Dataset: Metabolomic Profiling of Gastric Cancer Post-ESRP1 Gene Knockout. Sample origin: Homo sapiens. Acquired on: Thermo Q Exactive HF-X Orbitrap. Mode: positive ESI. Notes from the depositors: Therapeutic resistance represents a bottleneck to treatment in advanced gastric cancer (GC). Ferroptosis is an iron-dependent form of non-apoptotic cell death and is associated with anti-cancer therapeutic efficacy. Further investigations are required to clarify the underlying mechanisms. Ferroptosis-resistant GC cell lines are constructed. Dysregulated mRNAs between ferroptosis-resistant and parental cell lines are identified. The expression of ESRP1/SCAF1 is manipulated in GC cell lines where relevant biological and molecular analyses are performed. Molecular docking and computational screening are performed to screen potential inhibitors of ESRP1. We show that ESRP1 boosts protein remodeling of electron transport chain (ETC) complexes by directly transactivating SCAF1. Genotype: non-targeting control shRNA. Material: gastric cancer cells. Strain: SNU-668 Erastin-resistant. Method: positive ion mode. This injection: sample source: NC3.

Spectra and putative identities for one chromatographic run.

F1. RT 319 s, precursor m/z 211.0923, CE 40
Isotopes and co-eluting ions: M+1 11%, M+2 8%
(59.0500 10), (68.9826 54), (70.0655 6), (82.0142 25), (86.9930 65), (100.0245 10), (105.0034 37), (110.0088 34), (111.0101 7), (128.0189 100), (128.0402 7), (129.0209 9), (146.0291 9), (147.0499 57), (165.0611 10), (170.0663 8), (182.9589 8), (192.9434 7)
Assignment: Unknown.

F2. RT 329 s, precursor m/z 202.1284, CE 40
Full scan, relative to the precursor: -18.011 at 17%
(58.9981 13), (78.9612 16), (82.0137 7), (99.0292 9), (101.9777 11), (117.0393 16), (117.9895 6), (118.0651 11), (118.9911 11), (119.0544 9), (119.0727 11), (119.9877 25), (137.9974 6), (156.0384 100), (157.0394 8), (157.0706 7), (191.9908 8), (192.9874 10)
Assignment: Unassigned.

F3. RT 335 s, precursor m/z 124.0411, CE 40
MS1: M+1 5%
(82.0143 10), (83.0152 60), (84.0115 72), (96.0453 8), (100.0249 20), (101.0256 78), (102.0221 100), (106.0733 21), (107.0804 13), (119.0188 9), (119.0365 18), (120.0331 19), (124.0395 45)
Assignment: No confident match or formula.

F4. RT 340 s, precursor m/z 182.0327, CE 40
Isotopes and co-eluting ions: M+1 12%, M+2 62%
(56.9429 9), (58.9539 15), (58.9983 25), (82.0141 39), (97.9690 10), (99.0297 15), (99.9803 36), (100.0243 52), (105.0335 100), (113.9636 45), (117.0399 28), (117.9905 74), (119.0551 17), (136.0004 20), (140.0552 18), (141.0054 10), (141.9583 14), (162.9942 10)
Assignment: No annotation.

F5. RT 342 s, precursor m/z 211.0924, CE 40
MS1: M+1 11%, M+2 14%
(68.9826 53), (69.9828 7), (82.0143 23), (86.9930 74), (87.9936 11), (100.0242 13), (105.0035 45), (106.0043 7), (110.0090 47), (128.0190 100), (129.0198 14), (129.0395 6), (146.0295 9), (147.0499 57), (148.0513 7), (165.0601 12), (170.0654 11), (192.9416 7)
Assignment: Unassigned.

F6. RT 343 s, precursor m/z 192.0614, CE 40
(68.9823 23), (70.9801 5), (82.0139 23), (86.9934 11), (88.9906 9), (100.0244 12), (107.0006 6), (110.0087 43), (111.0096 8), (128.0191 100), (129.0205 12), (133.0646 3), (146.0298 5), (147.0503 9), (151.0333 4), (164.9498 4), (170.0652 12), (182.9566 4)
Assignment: Not annotated.

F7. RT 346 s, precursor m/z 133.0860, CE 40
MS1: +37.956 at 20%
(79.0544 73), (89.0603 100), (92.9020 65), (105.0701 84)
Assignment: Ion formula C6H13O3+; adduct and structure open. May be an in-source fragment. Estimated probability 0.92.
Fragment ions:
m/z 89.0603 C4H9O2+ loss of C2H4O
m/z 79.0544 C6H7+ loss of 3 H2O

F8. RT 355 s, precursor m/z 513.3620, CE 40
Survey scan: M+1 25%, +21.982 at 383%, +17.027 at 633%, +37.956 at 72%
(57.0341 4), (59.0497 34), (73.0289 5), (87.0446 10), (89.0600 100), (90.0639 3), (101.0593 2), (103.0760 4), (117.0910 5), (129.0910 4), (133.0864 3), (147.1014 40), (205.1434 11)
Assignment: Ion formula C25H53O10+; adduct and structure open. Estimated probability 0.98.
Fragment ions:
m/z 205.1434 C10H21O4+
m/z 147.1014 C7H15O3+
m/z 129.0910 C7H13O2+
m/z 117.0910 C6H13O2+
m/z 103.0760 C5H11O2+
m/z 89.0600 C4H9O2+
m/z 87.0446 C4H7O2+
m/z 73.0289 C3H5O2+
m/z 59.0497 C3H7O+
m/z 57.0341 C3H5O+

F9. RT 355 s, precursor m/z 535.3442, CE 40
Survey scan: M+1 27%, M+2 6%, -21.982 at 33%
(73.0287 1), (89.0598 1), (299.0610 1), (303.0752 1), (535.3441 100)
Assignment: Ion C25H52NaO10+, likely [M+Na]+ of C25H52O10; structure open. Another ion of the same compound would help confirm this. Estimated probability 0.90.
Fragment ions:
m/z 535.3441 precursor
m/z 89.0598 C4H9O2+
m/z 73.0287 C3H5O2+

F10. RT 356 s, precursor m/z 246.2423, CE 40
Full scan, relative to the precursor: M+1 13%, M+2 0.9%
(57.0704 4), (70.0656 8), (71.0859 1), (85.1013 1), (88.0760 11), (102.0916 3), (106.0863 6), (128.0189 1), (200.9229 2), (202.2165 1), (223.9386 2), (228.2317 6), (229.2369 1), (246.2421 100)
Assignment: Ion formula C14H32NO2+; adduct and structure open. Estimated probability 1.00.
Fragment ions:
m/z 246.2421 precursor
m/z 228.2317 C14H30NO+ loss of H2O
m/z 202.2165 C12H28NO+ loss of C2H4O
m/z 85.1013 C6H13+
m/z 71.0859 C5H11+
m/z 57.0704 C4H9+

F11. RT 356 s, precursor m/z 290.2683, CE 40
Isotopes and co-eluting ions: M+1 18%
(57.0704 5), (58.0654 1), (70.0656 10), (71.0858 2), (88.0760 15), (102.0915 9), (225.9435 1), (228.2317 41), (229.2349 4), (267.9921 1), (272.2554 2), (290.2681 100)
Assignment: Ion formula C16H36NO3+; adduct and structure open. Estimated probability 0.99.
Fragment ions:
m/z 290.2681 precursor
m/z 228.2317 C14H30NO+ loss of C2H6O2
m/z 102.0915 C5H12NO+
m/z 88.0760 C4H10NO+
m/z 70.0656 C4H8N+
m/z 57.0704 C4H9+

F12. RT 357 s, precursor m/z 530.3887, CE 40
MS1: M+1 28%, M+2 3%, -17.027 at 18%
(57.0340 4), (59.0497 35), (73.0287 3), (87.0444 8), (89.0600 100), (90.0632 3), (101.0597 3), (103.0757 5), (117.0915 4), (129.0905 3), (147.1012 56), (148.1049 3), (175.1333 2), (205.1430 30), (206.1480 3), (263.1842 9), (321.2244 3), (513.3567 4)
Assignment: Ion C25H56NO10+, likely [M+NH4]+ of C25H52O10; structure open. Estimated probability 0.97.
Structure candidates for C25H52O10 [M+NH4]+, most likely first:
CC(CO)OCC(C)OCC(C)OCC(C)OCC(C)OCC(C)OCC(C)OCCOCCO (in silico): 0.08
COCC(O)COC(C)COC(C)COC(C)COC(C)COC(C)COC(C)COC(C)CO: 0.03
something else: 0.89
Fragment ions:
m/z 205.1430 C10H21O4+
m/z 147.1012 C7H15O3+
m/z 117.0915 C6H13O2+
m/z 103.0757 C5H11O2+
m/z 89.0600 C4H9O2+
m/z 87.0444 C4H7O2+
m/z 59.0497 C3H7O+
m/z 57.0340 C3H5O+

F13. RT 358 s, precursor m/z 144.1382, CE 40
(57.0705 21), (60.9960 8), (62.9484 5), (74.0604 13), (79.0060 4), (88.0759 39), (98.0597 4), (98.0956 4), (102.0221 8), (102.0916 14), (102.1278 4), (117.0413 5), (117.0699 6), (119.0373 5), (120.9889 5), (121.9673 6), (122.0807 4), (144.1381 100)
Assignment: Ion C8H18NO+, likely [M+H]+ of C8H17NO; structure open. Estimated probability 0.99.
Structure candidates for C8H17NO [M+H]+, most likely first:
Octanamide, CCCCCCCC(N)=O: 0.45
something else: 0.55
Fragment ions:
m/z 144.1381 precursor
m/z 102.1278 C6H16N+ loss of C2H2O
m/z 102.0916 C5H12NO+ loss of C3H6
m/z 98.0956 C6H12N+ loss of C2H6O
m/z 88.0759 C4H10NO+ loss of C4H8
m/z 74.0604 C3H8NO+ loss of C5H10
m/z 57.0705 C4H9+ loss of C4H9NO

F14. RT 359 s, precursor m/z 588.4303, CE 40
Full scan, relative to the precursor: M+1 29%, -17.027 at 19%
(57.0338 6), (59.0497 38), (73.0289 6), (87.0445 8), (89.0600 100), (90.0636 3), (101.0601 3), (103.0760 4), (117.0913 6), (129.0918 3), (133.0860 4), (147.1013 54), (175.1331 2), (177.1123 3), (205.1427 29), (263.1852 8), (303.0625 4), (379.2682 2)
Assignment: Ion C28H62NO11+, likely [M+NH4]+ of C28H58O11; structure open. Estimated probability 0.92.
Structure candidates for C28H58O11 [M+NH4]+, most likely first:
CC(CO)OCC(C)OCC(C)OCC(C)OCC(C)OCC(C)OCC(C)OCC(C)OCCOCCO (in silico): 0.19
CC(O)COC(C)COC(C)COC(C)COC(C)COC(C)COC(C)COC(C)COCCOCCO (in silico): 0.03
something else: 0.78
Fragment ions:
m/z 263.1852 C13H27O5+
m/z 205.1427 C10H21O4+
m/z 147.1013 C7H15O3+
m/z 117.0913 C6H13O2+
m/z 89.0600 C4H9O2+
m/z 87.0445 C4H7O2+
m/z 73.0289 C3H5O2+
m/z 59.0497 C3H7O+
m/z 57.0338 C3H5O+

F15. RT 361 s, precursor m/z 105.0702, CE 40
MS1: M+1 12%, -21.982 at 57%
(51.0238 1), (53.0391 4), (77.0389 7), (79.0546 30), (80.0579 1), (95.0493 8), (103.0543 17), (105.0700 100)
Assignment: Ion formula C8H9+; adduct and structure open. Estimated probability 1.00.
Fragment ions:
m/z 105.0700 precursor
m/z 79.0546 C6H7+ loss of C2H2
m/z 77.0389 C6H5+ loss of C2H4
m/z 53.0391 C4H5+ loss of C4H4

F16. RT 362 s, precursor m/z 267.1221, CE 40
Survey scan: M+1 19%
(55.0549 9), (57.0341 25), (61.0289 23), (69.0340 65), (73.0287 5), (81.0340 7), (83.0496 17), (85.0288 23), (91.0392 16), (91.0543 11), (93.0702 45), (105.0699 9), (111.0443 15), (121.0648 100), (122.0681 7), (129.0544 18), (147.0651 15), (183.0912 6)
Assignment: Ion formula C14H19O5+; adduct and structure open. Estimated probability 1.00.
Structure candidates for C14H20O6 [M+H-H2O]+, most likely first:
Cc1ccc(C2OC(CO)C(O)C(C(O)CO)O2)cc1: 0.06
Cc1ccc(C2OCC(O)C(C(O)C(O)CO)O2)cc1: 0.06
something else: 0.88
Fragment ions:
m/z 147.0651 C6H11O4+
m/z 129.0544 C6H9O3+
m/z 121.0648 C8H9O+
m/z 111.0443 C6H7O2+
m/z 105.0699 C8H9+
m/z 93.0702 C7H9+
m/z 91.0543 C7H7+
m/z 91.0392 C3H7O3+
m/z 85.0288 C4H5O2+
m/z 83.0496 C5H7O+
m/z 81.0340 C5H5O+
m/z 73.0287 C3H5O2+
m/z 69.0340 C4H5O+
m/z 61.0289 C2H5O2+
m/z 57.0341 C3H5O+
m/z 55.0549 C4H7+

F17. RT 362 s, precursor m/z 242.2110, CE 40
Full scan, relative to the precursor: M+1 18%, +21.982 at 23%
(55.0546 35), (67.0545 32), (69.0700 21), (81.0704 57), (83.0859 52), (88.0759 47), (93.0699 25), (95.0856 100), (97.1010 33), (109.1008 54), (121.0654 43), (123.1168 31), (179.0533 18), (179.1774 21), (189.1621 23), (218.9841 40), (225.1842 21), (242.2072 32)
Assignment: Ion formula C14H28NO2+; adduct and structure open. Estimated probability 0.97.
Fragment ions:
m/z 225.1842 C14H25O2+ loss of NH3
m/z 123.1168 C9H15+
m/z 121.0654 C8H9O+
m/z 109.1008 C8H13+
m/z 97.1010 C7H13+
m/z 95.0856 C7H11+
m/z 93.0699 C7H9+
m/z 88.0759 C4H10NO+
m/z 83.0859 C6H11+
m/z 81.0704 C6H9+
m/z 69.0700 C5H9+
m/z 67.0545 C5H7+
m/z 55.0546 C4H7+

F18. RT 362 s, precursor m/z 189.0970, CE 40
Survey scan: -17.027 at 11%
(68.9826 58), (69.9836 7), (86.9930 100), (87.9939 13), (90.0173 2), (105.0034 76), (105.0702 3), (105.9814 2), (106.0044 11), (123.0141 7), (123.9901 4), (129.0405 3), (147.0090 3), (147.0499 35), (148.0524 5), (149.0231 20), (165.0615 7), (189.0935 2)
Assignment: Unassigned.

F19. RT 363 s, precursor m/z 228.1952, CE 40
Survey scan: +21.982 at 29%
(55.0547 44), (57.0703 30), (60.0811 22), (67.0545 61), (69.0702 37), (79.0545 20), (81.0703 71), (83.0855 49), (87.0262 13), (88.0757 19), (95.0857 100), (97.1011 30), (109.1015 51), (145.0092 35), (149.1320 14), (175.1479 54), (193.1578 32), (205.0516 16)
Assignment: Ion formula C13H26NO2+; adduct and structure open. Estimated probability 1.00.
Fragment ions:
m/z 175.1479 C13H19+ loss of 2 H2O + NH3
m/z 149.1320 C11H17+ loss of C2H9NO2
m/z 109.1015 C8H13+
m/z 97.1011 C7H13+
m/z 95.0857 C7H11+
m/z 88.0757 C4H10NO+
m/z 83.0855 C6H11+
m/z 81.0703 C6H9+
m/z 79.0545 C6H7+
m/z 69.0702 C5H9+
m/z 67.0545 C5H7+
m/z 60.0811 C3H10N+
m/z 57.0703 C4H9+
m/z 55.0547 C4H7+

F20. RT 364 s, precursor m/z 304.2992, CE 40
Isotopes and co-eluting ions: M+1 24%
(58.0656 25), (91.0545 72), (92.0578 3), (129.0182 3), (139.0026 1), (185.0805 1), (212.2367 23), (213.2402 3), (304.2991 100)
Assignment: [M]+ of C21H38N: Benzododecinium, CCCCCCCCCCCC[N+](C)(C)Cc1ccccc1, or an isomer much like it. Estimated probability 0.95.
Structure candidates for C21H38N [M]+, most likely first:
Benzododecinium, CCCCCCCCCCCC[N+](C)(C)Cc1ccccc1: 0.48
something else: 0.52
Fragment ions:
m/z 304.2991 precursor
m/z 212.2367 C14H30N+ loss of C7H8
m/z 91.0545 C7H7+
m/z 58.0656 C3H8N+

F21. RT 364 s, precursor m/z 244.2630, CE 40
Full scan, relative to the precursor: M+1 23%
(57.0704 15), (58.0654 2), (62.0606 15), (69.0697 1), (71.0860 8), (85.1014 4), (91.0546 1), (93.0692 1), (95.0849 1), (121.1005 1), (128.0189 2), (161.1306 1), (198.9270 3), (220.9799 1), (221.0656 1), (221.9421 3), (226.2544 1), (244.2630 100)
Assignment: Ion C15H34NO+, likely [M+H]+ of C15H33NO; structure open. Estimated probability 0.94.
Structure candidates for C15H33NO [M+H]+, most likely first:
2-(tridecan-2-ylamino)ethanol, CCCCCCCCCCCC(C)NCCO: 0.15
something else: 0.85
Fragment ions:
m/z 244.2630 precursor
m/z 95.0849 C7H11+
m/z 85.1014 C6H13+
m/z 71.0860 C5H11+
m/z 69.0697 C5H9+
m/z 62.0606 C2H8NO+
m/z 58.0654 C3H8N+
m/z 57.0704 C4H9+

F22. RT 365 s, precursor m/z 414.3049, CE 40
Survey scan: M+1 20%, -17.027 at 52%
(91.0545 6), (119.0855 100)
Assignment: Ion formula C19H44NO8+; adduct and structure open. Another ion of the same compound would help confirm this. Estimated probability 0.93.
Fragment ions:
m/z 119.0855 C9H11+
m/z 91.0545 C7H7+

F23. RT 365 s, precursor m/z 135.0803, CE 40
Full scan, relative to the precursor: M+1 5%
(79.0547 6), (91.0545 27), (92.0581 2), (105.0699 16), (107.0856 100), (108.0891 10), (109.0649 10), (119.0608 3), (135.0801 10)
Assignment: Ion formula C9H11O+; adduct and structure open. May be an in-source fragment. Estimated probability 1.00.
Fragment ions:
m/z 135.0801 precursor
m/z 109.0649 C7H9O+ loss of C2H2
m/z 107.0856 C8H11+ loss of CO
m/z 105.0699 C8H9+ loss of CH2O
m/z 91.0545 C7H7+ loss of C2H4O
m/z 79.0547 C6H7+ loss of C3H4O

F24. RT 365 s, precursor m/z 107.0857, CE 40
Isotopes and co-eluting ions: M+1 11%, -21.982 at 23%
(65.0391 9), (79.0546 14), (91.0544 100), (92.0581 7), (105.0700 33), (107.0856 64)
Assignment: Ion formula C8H11+; adduct and structure open. Estimated probability 1.00.
Structure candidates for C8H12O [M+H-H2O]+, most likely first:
2,5-dimethylcyclohexa-2,4-dien-1-ol, CC1=CC=C(C)C(O)C1: 0.07
1,5-dimethylcyclohexa-2,4-dien-1-ol, CC1=CC=CC(C)(O)C1: 0.06
1,4-dimethylcyclohexa-2,4-dien-1-ol, CC1=CCC(C)(O)C=C1: 0.05
something else: 0.82
Fragment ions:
m/z 107.0856 precursor
m/z 91.0544 C7H7+ loss of CH4
m/z 79.0546 C6H7+ loss of C2H4
m/z 65.0391 C5H5+ loss of C3H6

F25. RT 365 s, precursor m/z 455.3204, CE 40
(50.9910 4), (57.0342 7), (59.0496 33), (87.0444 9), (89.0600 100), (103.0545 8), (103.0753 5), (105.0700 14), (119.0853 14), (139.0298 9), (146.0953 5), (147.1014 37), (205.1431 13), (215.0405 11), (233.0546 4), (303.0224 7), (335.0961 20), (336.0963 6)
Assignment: Ion C22H47O9+, likely [M+H]+ of C22H46O9; structure open. Class: Organooxygen compounds. Estimated probability 0.93.
Fragment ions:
m/z 215.0405 C5H11O9+
m/z 205.1431 C10H21O4+
m/z 147.1014 C7H15O3+
m/z 119.0853 C9H11+
m/z 105.0700 C8H9+
m/z 103.0753 C5H11O2+
m/z 103.0545 C8H7+
m/z 89.0600 C4H9O2+
m/z 87.0444 C4H7O2+
m/z 59.0496 C3H7O+
m/z 57.0342 C3H5O+

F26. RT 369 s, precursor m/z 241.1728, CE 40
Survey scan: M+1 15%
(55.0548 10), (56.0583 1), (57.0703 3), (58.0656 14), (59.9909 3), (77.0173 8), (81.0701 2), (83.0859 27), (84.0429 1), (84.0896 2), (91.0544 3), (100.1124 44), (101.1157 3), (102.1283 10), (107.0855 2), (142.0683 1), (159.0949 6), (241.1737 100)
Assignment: Level 3: C13H24N2S | [M+H]+ | N,N'-Dicyclohexylthiourea or isomer | S=C(NC1CCCCC1)NC1CCCCC1.
Fragment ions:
m/z 241.1737 precursor
m/z 159.0949 C7H15N2S+ loss of C6H10
m/z 142.0683 C7H12NS+ loss of C6H13N
m/z 100.1124 C6H14N+
m/z 83.0859 C6H11+
m/z 59.9909 CH2NS+
m/z 55.0548 C4H7+

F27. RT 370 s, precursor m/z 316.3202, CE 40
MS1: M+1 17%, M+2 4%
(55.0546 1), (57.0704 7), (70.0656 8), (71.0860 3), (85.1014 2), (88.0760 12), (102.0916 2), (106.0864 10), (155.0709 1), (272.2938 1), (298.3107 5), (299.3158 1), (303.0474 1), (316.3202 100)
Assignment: Level 3: related to the [M+H]+ ion of Lauryldiethanolamine, CCCCCCCCCCCCN(CCO)CCO, with +C3H6 (+42.0470 Da). That gives C19H41NO2 ([M+H]+). Suggests C3H6 more (longer chain).
Fragment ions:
m/z 316.3202 precursor
m/z 298.3107 C19H40NO+ loss of H2O
m/z 106.0864 C4H12NO2+
m/z 102.0916 C5H12NO+
m/z 88.0760 C4H10NO+
m/z 85.1014 C6H13+
m/z 71.0860 C5H11+
m/z 70.0656 C4H8N+
m/z 57.0704 C4H9+
m/z 55.0546 C4H7+

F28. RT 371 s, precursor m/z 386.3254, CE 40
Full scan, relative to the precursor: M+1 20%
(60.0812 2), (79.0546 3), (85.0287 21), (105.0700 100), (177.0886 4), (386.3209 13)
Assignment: Level 4: C22H44NO4+.
Fragment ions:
m/z 105.0700 C8H9+
m/z 85.0287 C4H5O2+

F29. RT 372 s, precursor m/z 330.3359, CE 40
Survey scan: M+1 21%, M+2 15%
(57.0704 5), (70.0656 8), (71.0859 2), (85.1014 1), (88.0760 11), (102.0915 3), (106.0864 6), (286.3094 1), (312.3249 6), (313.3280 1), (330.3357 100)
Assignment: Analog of Lauryldiethanolamine (CCCCCCCCCCCCN(CCO)CCO); mass difference +56.0626, +C4H8. Likely C20H43NO2, observed as [M+H]+. Reads as C4H8 more (longer chain).
Fragment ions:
m/z 330.3357 precursor
m/z 106.0864 C4H12NO2+
m/z 102.0915 C5H12NO+
m/z 88.0760 C4H10NO+
m/z 85.1014 C6H13+
m/z 71.0859 C5H11+
m/z 70.0656 C4H8N+
m/z 57.0704 C4H9+
